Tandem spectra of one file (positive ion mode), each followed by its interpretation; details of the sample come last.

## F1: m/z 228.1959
+++ (over 30%): 95.0855 [C7H11+], 175.1481 [C13H19+ (2 H2O + NH3 lost)], 109.1012 [C8H13+], 83.0855 [C6H11+], 81.0699 [C6H9+], 193.1588 [C13H21O+ (H2O + NH3 lost)], 100.1121 [C6H14N+], 168.0737, 97.1012 [C7H13+]
++ (5 to 30%): 67.0544 [C5H7+], 69.0700 [C5H9+], 133.1012 [C10H13+ (C3H13NO2 lost)], 228.1926, 119.0856 [C9H11+], 55.0545 [C4H7+], 167.0703, 97.0648 [C6H9O+], 114.0914 [C6H12NO+]
Assignment: The ion is C13H26NO2+. Class: Fatty Acyls. RT = 4.9 min

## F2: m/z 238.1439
+++ (over 30%): 198.1125 [C10H16NO3+ (C3H4 lost)], 238.1437 [precursor], 178.1226 [C11H16NO+ (C2H4O2 lost)]
++ (5 to 30%): 153.0910 [C9H13O2+ (C4H7NO lost)], 181.0859 [C10H13O3+ (C3H7N lost)]
+ (up to 5%): 197.1171 [C11H17O3+ (C2H3N lost)], 197.0808, 125.0233 [C6H5O3+], 142.0499 [C6H8NO3+ (C7H12 lost)]
Assignment: The ion is C13H20NO3+. RT = 4.9 min

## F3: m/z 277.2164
+++ (over 30%): 277.2158 [precursor], 95.0855 [C7H11+], 109.1012 [C8H13+], 121.1012 [C9H13+]
++ (5 to 30%): 107.0855 [C8H11+], 135.1169 [C10H15+], 93.0699 [C7H9+], 81.0699 [C6H9+], 67.0544 [C5H7+], 149.0961 [C10H13O+], 167.1067 [C10H15O2+], 149.1325 [C11H17+], 147.1169 [C11H15+], 119.0855 [C9H11+], 259.2070, 133.1012 [C10H13+], 259.1708, 241.1962 [C18H25+ (2 H2O lost)]
Assignment: The ion is C18H29O2+. Class: Fatty Acyls. RT = 4.9 min

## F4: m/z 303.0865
+++ (over 30%): 303.0857 [precursor], 285.0756 [C16H13O5+ (H2O lost)]
++ (5 to 30%): 113.0597 [C6H9O2+], 183.1169, 225.1274, 229.0859 [C14H13O3+ (C2H2O3 lost)], 253.1221, 197.1325, 257.0808 [C15H13O4+ (CH2O2 lost)], 261.0757 [C14H13O5+ (C2H2O lost)], 134.0965, 242.1537
+ (up to 5%): 121.0284 [C7H5O2+], 226.1308, 286.0788, 184.1202, 211.1116, 270.1486
Assignment: The ion is C16H15O6+. RT = 4.9 min

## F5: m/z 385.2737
+++ (over 30%): 385.2737 [precursor], 367.2629 [C25H35O2+ (H2O lost)]
++ (5 to 30%): 349.2526 [C25H33O+ (2 H2O lost)], 95.0855 [C7H11+], 107.0855 [C8H11+], 135.1169 [C10H15+], 231.1380 [C15H19O2+], 147.1169 [C11H15+], 121.1012 [C9H13+], 215.1794 [C16H23+], 119.0856 [C9H11+], 109.1012 [C8H13+], 81.0699 [C6H9+], 185.1325 [C14H17+], 93.0699 [C7H9+], 201.1638 [C15H21+], 133.1012 [C10H13+], 159.1169 [C12H15+]
Assignment: The ion is C25H37O3+. RT = 4.9 min

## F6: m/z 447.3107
+++ (over 30%): 269.1900 [C19H25O+], 429.2996 [C27H41O4+ (H2O lost)], 251.1794, 287.2006 [C19H27O2+], 113.0597 [C6H9O2+], 447.3125 [precursor], 411.2890 [C27H39O3+ (2 H2O lost)], 85.0648 [C5H9O+]
++ (5 to 30%): 157.1012 [C12H13+], 281.2262 [C21H29+], 71.0492 [C4H7O+], 326.0479, 159.1169 [C12H15+], 145.1012 [C11H13+], 430.3033, 95.0856 [C7H11+], 107.0855 [C8H11+], 171.1167 [C13H15+]
Assignment: The ion is C27H43O5+. Class: Steroids and steroid derivatives. RT = 4.9 min

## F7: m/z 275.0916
+++ (over 30%): 247.0964 [C14H15O4+ (CO lost)]
++ (5 to 30%): 205.0859 [C12H13O3+ (C3H2O2 lost)], 243.0652 [C14H11O4+ (CH4O lost)], 275.0911 [precursor], 229.0858 [C14H13O3+ (CH2O2 lost)], 248.0998, 257.0807 [C15H13O4+ (H2O lost)]
+ (up to 5%): 215.0700 [C13H11O3+ (C2H4O2 lost)], 190.0624
Assignment: C15H15O5+; most likely C15H14O5 as [M+H]+. No structure assigned. RT = 5.0 min.
Possible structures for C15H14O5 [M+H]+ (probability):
- 10% COc1cc(O)c2c(O)c(C=O)c(CC(C)=O)cc2c1
- 90% other

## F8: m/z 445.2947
+++ (over 30%): 285.1848 [C19H25O2+], 445.2947 [precursor]
++ (5 to 30%): 427.2841 [C27H39O4+ (H2O lost)], 133.1012 [C10H13+], 267.1744 [C19H23O+], 409.2734 [C27H37O3+ (2 H2O lost)], 286.1883, 85.0648 [C5H9O+], 391.2627 [C27H35O2+ (3 H2O lost)], 113.0597 [C6H9O2+], 271.2057 [C19H27O+], 297.2212 [C21H29O+], 369.2424 [C24H33O3+ (C3H8O2 lost)], 243.0654 [C14H11O4+], 410.2765, 123.0805 [C8H11O+], 107.0856 [C8H11+], 249.1639
Assignment: The ion is C27H41O5+. RT = 5.0 min

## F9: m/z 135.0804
+++ (over 30%): 135.0805 [precursor], 107.0855 [C8H11+ (CO lost)]
++ (5 to 30%): 93.0699 [C7H9+ (C2H2O lost)], 79.0543 [C6H7+ (C3H4O lost)], 91.0542 [C7H7+ (C2H4O lost)], 105.0700 [C8H9+ (CH2O lost)]
+ (up to 5%): 119.0855, 107.0492 [C7H7O+ (C2H4 lost)], 109.0648 [C7H9O+ (C2H2 lost)], 117.0700 [C9H9+ (H2O lost)], 115.0543, 108.0889, 55.0546 [C4H7+ (C5H4O lost)]
Assignment: The ion is C9H11O+. RT = 5.0 min

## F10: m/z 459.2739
+++ (over 30%): 257.0809 [C15H13O4+], 93.0699 [C7H9+], 423.2521 [C27H35O4+ (2 H2O lost)], 381.2423 [C25H33O3+ (C2H6O3 lost)]
++ (5 to 30%): 113.0962 [C7H13O+], 289.1800 [C18H25O3+], 85.0648 [C5H9O+], 95.0856 [C7H11+], 441.2574, 111.0804 [C7H11O+], 459.2737 [precursor], 399.2530 [C25H35O4+ (C2H4O2 lost)], 81.0699 [C6H9+], 107.0856 [C8H11+], 121.1013 [C9H13+], 69.0700 [C5H9+], 363.2322 [C25H31O2+ (C2H8O4 lost)], 213.1271 [C15H17O+]
Assignment: The ion is C27H39O6+. RT = 5.0 min

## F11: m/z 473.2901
+++ (over 30%): 455.2793 [C28H39O5+ (H2O lost)], 243.0653 [C14H11O4+], 473.2886 [precursor], 95.0856 [C7H11+], 313.1438 [C19H21O4+], 123.1168 [C9H15+], 325.1797 [C21H25O3+], 81.0700 [C6H9+]
++ (5 to 30%): 343.1904 [C21H27O4+], 113.0962 [C7H13O+], 207.0870 [C8H15O6+], 269.1911 [C19H25O+], 456.2818, 371.1852 [C22H27O5+], 437.2686 [C28H37O4+ (2 H2O lost)], 267.1391 [C18H19O2+], 107.0856 [C8H11+], 69.0700 [C5H9+]
Assignment: The ion is C28H41O6+. RT = 5.2 min

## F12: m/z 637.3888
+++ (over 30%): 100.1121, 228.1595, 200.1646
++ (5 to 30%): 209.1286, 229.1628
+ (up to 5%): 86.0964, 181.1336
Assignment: No annotation. RT = 5.2 min

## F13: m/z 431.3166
+++ (over 30%): 271.2056 [C19H27O+], 253.1950 [C19H25+], 413.3048 [C27H41O3+ (H2O lost)]
++ (5 to 30%): 100.1121, 157.1012 [C12H13+], 431.3154 [precursor], 272.2090, 121.1012 [C9H13+], 159.1168 [C12H15+], 147.1168 [C11H15+], 355.2627 [C24H35O2+ (C3H8O2 lost)], 107.0855 [C8H11+], 85.0648 [C5H9O+], 228.1595, 113.0597 [C6H9O2+], 109.1012 [C8H13+], 254.1985, 414.3081
Assignment: C27H43O4+; most likely C27H42O4 as [M+H]+. No structure assigned. Class: Steroids and steroid derivatives. RT = 5.2 min

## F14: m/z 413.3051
+++ (over 30%): 271.2057 [C19H27O+], 253.1950 [C19H25+], 413.3049 [precursor]
++ (5 to 30%): 157.1012 [C12H13+], 121.1011 [C9H13+], 147.1168 [C11H15+], 159.1168 [C12H15+], 272.2090, 113.0597 [C6H9O2+], 254.1985, 109.1012 [C8H13+], 107.0855 [C8H11+], 133.1012 [C10H13+], 171.1168 [C13H15+], 175.1118 [C12H15O+], 145.1012 [C11H13+], 324.1294, 95.0491 [C6H7O+]
Assignment: The ion is C27H41O3+. Class: Steroids and steroid derivatives. RT = 5.2 min

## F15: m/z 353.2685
+++ (over 30%): 81.0699 [C6H9+], 95.0855 [C7H11+], 67.0544 [C5H7+], 261.2214 [C18H29O+ (C3H8O3 lost)], 109.1012 [C8H13+], 121.1012 [C9H13+], 353.2690 [precursor], 93.0699 [C7H9+], 135.1169 [C10H15+], 107.0856 [C8H11+]
++ (5 to 30%): 123.1168 [C9H15+], 243.2108 [C18H27+], 149.1325 [C11H17+], 335.2579 [C21H35O3+ (H2O lost)], 173.1325 [C13H17+], 79.0543 [C6H7+], 69.0700 [C5H9+], 55.0546 [C4H7+]
Assignment: The ion is C21H37O4+. Class: Fatty Acyls. RT = 5.2 min

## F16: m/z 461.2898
+++ (over 30%): 443.2785 [C27H39O5+ (H2O lost)], 85.0648 [C5H9O+], 113.0598 [C6H9O2+], 461.2896 [precursor], 283.1694 [C19H23O2+], 425.2685 [C27H37O4+ (2 H2O lost)], 407.2579 [C27H35O3+ (3 H2O lost)], 265.1588, 313.2164 [C21H29O2+], 295.2053 [C21H27O+]
++ (5 to 30%): 385.2371 [C24H33O4+ (C3H8O2 lost)], 67.0544 [C5H7+], 95.0492 [C6H7O+], 444.2814, 367.2269 [C24H31O3+ (C3H10O3 lost)], 171.1168 [C13H15+], 389.2474 [C27H33O2+ (H8O4 lost)], 426.2709
Assignment: The ion is C27H41O6+. RT = 5.2 min

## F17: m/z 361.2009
+++ (over 30%): 343.1902 [C21H27O4+ (H2O lost)], 123.0440 [C7H7O2+], 325.1797 [C21H25O3+ (2 H2O lost)], 203.1431 [C14H19O+]
++ (5 to 30%): 297.1845 [C20H25O2+ (CH2O2 + H2O lost)], 361.2000 [precursor], 95.0491 [C6H7O+], 145.1012 [C11H13+], 147.1168 [C11H15+], 344.1934, 141.0547 [C7H9O3+], 201.0911 [C13H13O2+], 95.0855 [C7H11+], 307.1690 [C21H23O2+ (3 H2O lost)], 279.1741 [C20H23O+ (CH6O4 lost)], 221.1532 [C14H21O2+], 315.1955 [C20H27O3+ (CH2O2 lost)], 175.1480 [C13H19+]
Assignment: The ion is C21H29O5+. Class: Prenol lipids. RT = 5.3 min

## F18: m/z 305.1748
+++ (over 30%): 287.1641 [C18H23O3+ (H2O lost)], 165.0547 [C9H9O3+]
++ (5 to 30%): 113.0597 [C6H9O2+], 288.1673, 232.1091, 139.0390 [C7H7O3+], 231.1015 [C14H15O3+ (C4H10O lost)], 205.0858 [C12H13O3+]
+ (up to 5%): 133.1012 [C10H13+]
Assignment: The ion is C18H25O4+. RT = 5.3 min

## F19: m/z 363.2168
+++ (over 30%): 363.2155 [precursor], 123.0440 [C7H7O2+], 345.2057 [C21H29O4+ (H2O lost)], 223.1691 [C14H23O2+], 327.1953 [C21H27O3+ (2 H2O lost)], 309.1847 [C21H25O2+ (3 H2O lost)], 167.0703 [C9H11O3+], 205.1587 [C14H21O+], 95.0855 [C7H11+], 141.0546 [C7H9O3+], 107.0855 [C8H11+]
++ (5 to 30%): 81.0699 [C6H9+], 95.0491 [C6H7O+], 201.0910 [C13H13O2+], 299.2006 [C20H27O2+ (CH2O2 + H2O lost)], 211.1117, 221.1169 [C13H17O3+], 219.1014 [C13H15O3+]
Assignment: C21H31O5+; most likely C21H30O5 as [M+H]+. No structure assigned. Class: Prenol lipids. RT = 5.4 min.
Possible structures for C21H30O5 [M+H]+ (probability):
- 8% Tricycloalternarene K, CC(CCCC(C)C1=CCC2(C)OC3=C(CC12)C(=O)CCC3O)C(=O)O
- 4% CC(CCCC(C)C1=CCC2(C)OC3=C(CC12)C(=O)C(O)CC3)C(=O)O
- 3% CC(C=O)=CCCC(C)C1=CCC(C)(O)C1CC1=C(O)CCC(O)C1=O
- 85% other

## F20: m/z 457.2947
+++ (over 30%): 457.2948 [precursor]
++ (5 to 30%): 177.0909 [C11H13O2+], 95.0855 [C7H11+], 123.1168 [C9H15+], 113.0960 [C7H13O+], 205.0859 [C12H13O3+], 247.0964 [C14H15O4+], 219.1013 [C13H15O3+], 439.2843 [C28H39O4+ (H2O lost)], 315.1588 [C19H23O4+], 81.0699 [C6H9+], 135.0804 [C9H11O+], 85.1012 [C6H13+], 83.0855 [C6H11+], 173.0961 [C12H13O+], 191.1066 [C12H15O2+], 105.0699 [C8H9+], 207.0651 [C11H11O4+]
Assignment: The ion is C28H41O5+. RT = 5.4 min

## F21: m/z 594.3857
+++ (over 30%): 194.1175 [C11H16NO2+], 453.3069 [C23H41N4O5+], 594.3853 [precursor], 481.3001 [C24H41N4O6+], 566.3907 [C29H52N5O6+ (CO lost)], 157.0971 [C7H13N2O2+]
++ (5 to 30%): 58.0654 [C3H8N+], 212.1281 [C11H18NO3+], 368.2543 [C19H34N3O4+], 175.1077 [C7H15N2O3+], 271.1652 [C13H23N2O4+], 114.0550 [C5H8NO2+], 454.3098, 340.2226 [C17H30N3O4+], 166.1226 [C10H16NO+], 482.3031, 283.1651 [C14H23N2O4+], 255.1702 [C13H23N2O3+]
Assignment: C30H52N5O7+; most likely C30H51N5O7 as [M+H]+. No structure assigned. Class: Peptidomimetics. RT = 5.4 min.
Possible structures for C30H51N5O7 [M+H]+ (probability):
- 11% Destruxin B, CCC(C)C1N=C(O)C2CCCN2C(=O)C(CC(C)C)OC(=O)CCN=C(O)C(C)N(C)C(=O)C(C(C)C)N(C)C1=O
- 4% Bursaphelocide-B, CCC(C)C1N=C(O)C2CCCN2C(=O)C(C(C)CC)OC(=O)CCN=C(O)C(C)N(C)C(=O)C(C(C)C)N(C)C1=O
- 85% other

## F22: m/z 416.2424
+++ (over 30%): 271.2057 [C19H27O+], 120.0656 [C4H10NO3+], 119.0855 [C9H11+], 135.0441 [C8H7O2+], 102.0550 [C4H8NO2+], 213.1637 [C16H21+], 74.0601 [C3H8NO+], 251.1794 [C19H23+]
++ (5 to 30%): 253.1951 [C19H25+], 269.1898 [C19H25O+], 199.1121 [C14H15O+], 197.1324 [C15H17+], 398.2255, 297.1843 [C20H25O2+], 157.1012 [C12H13+], 279.1751 [C20H23O+], 81.0699 [C6H9+], 159.1169 [C12H15+]
Assignment: The ion is C24H34NO5+. RT = 5.4 min

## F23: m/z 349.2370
+++ (over 30%): 349.2391 [precursor], 221.1170 [C13H17O3+], 81.0700 [C6H9+], 331.2265 [C21H31O3+ (H2O lost)]
++ (5 to 30%): 123.0441 [C7H7O2+], 109.1013 [C8H13+], 95.0856 [C7H11+], 313.2162 [C21H29O2+ (2 H2O lost)], 141.0547 [C7H9O3+], 209.1901 [C14H25O+], 95.0492 [C6H7O+], 203.1067 [C13H15O2+], 85.0648 [C5H9O+], 99.0805 [C6H11O+], 185.0962 [C13H13O+], 251.1637 [C15H23O3+ (C6H10O lost)], 107.0856 [C8H11+], 121.1012 [C9H13+]
Assignment: The ion is C21H33O4+. Class: Prenol lipids. RT = 5.5 min

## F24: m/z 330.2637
+++ (over 30%): 189.1122 [C9H17O4+], 125.0961 [C8H13O+], 277.2162 [C18H29O2+ (2 H2O + NH3 lost)], 97.1012 [C7H13+]
++ (5 to 30%): 99.0804 [C6H11O+], 83.0855 [C6H11+], 71.0856 [C5H11+], 107.0855 [C8H11+], 295.2270 [C18H31O3+ (H2O + NH3 lost)], 171.1017 [C9H15O3+], 109.1012 [C8H13+], 81.0699 [C6H9+], 151.1118 [C10H15O+], 67.0544 [C5H7+], 161.1325 [C12H17+], 95.0856 [C7H11+], 179.1430 [C12H19O+], 55.0545 [C4H7+]
Assignment: The ion is C18H36NO4+. Class: Fatty Acyls. RT = 5.5 min

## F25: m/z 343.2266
+++ (over 30%): 109.1012 [C8H13+]
++ (5 to 30%): 343.2268 [precursor], 95.0492 [C6H7O+], 123.0440 [C7H7O2+], 67.0544 [C5H7+], 155.0703 [C8H11O3+], 147.1168 [C11H15+], 189.1638 [C14H21+], 145.1012 [C11H13+], 187.1482 [C14H19+], 261.1485 [C16H21O3+ (C6H10 lost)], 107.0855 [C8H11+], 325.2163 [C22H29O2+ (H2O lost)], 133.1012 [C10H13+], 293.1893 [C21H25O+ (CH6O2 lost)], 311.2002 [C21H27O2+ (CH4O lost)], 81.0699 [C6H9+], 119.0856 [C9H11+]
Assignment: The ion is C22H31O3+. Class: Prenol lipids. RT = 5.6 min

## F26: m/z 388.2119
+++ (over 30%): 342.2061 [C21H28NO3+ (CH2O2 lost)], 388.2123 [precursor], 199.1483 [C15H19+], 173.1326 [C13H17+], 180.0655 [C9H10NO3+], 152.0703 [C8H10NO2+], 298.1801 [C19H24NO2+ (C3H6O3 lost)], 144.0656 [C6H10NO3+], 95.0855 [C7H11+], 81.0699 [C6H9+], 324.1954 [C21H26NO2+ (CH2O2 + H2O lost)], 109.1012 [C8H13+], 370.2012 [C22H28NO4+ (H2O lost)]
++ (5 to 30%): 245.0806 [C14H13O4+], 159.1170 [C12H15+], 107.0855 [C8H11+], 121.1012 [C9H13+], 93.0699 [C7H9+]
Assignment: The ion is C22H30NO5+. RT = 5.6 min

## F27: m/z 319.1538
+++ (over 30%): 319.1538 [precursor]
++ (5 to 30%): 301.1432 [C18H21O4+ (H2O lost)], 246.0886 [C14H14O4+•], 287.0186, 197.0446 [C9H9O5+], 179.0338 [C9H7O4+], 257.1537 [C17H21O2+ (CH2O3 lost)]
+ (up to 5%): 302.1465, 245.0810 [C14H13O4+ (C4H10O lost)], 171.0287 [C7H7O5+], 79.0543 [C6H7+], 229.1588 [C16H21O+ (C2H2O4 lost)], 247.0933, 219.0651 [C12H11O4+], 305.0291, 153.0184 [C7H5O4+], 177.0909 [C11H13O2+], 264.0991
Assignment: C18H23O5+; most likely C18H22O5 as [M+H]+. No structure assigned. RT = 5.6 min

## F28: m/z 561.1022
+++ (over 30%): 561.1022 [precursor], 543.0923 [C29H19O11+ (H2O lost)], 497.0867 [C28H17O9+ (CH2O2 + H2O lost)], 481.0918 [C28H17O8+ (CH4O4 lost)]
++ (5 to 30%): 273.0394 [C14H9O6+], 525.0817 [C29H17O10+ (2 H2O lost)], 499.1024 [C28H19O9+ (CH2O3 lost)], 245.0445 [C13H9O5+], 515.0970 [C28H19O10+ (CH2O2 lost)], 285.0393 [C15H9O6+], 469.0930 [C27H17O8+ (C2H4O4 lost)], 325.0342 [C17H9O7+], 453.0978 [C27H17O7+], 544.0958, 271.0603 [C15H11O5+], 479.0762 [C28H15O8+ (CH6O4 lost)], 471.1079 [C27H19O8+ (C2H2O4 lost)], 451.0820 [C27H15O7+]
Assignment: C29H21O12+; most likely C29H20O12 as [M+H]+. No structure assigned. RT = 5.6 min.
Possible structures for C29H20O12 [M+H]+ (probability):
- 13% Alternarlactone B, COc1cc(O)c2c(c1)C1=CC(=O)C3(O)Oc4c(O)cc5oc(=O)c6c(O)cc(OC)cc6c5c4C3C1(C)OC2=O
- 10% Verrulactone E, COc1cc(O)c2c(c1)C1=CC(=O)C3(O)c4c(OC)cc(O)c5c(=O)oc6cc(O)c(O)c(c6c45)C3C1(C)OC2=O
- 77% other

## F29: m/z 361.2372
+++ (over 30%): 109.1012 [C8H13+], 95.0491 [C6H7O+], 123.0441 [C7H7O2+], 155.0703 [C8H11O3+], 235.1327 [C14H19O3+], 189.1638 [C14H21+], 95.0855 [C7H11+], 343.2267 [C22H31O3+ (H2O lost)], 81.0699 [C6H9+], 187.1481 [C14H19+]
++ (5 to 30%): 147.1169 [C11H15+], 145.1011 [C11H13+], 125.0598 [C7H9O2+], 331.2266 [C21H31O3+ (CH2O lost)], 107.0856 [C8H11+], 203.1067 [C13H15O2+], 281.1899 [C20H25O+ (C2H8O3 lost)], 119.0855 [C9H11+]
Assignment: The ion is C22H33O4+. Class: Prenol lipids. RT = 5.7 min

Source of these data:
Species: Alternaria
Mass spectrometer: Q Exactive
Preparation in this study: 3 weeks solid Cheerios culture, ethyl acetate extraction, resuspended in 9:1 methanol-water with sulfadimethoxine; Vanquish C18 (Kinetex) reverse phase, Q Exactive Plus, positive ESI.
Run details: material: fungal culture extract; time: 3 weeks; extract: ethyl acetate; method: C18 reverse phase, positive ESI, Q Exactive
Title: Chemical and Genetic Fungal Diversity
MassIVE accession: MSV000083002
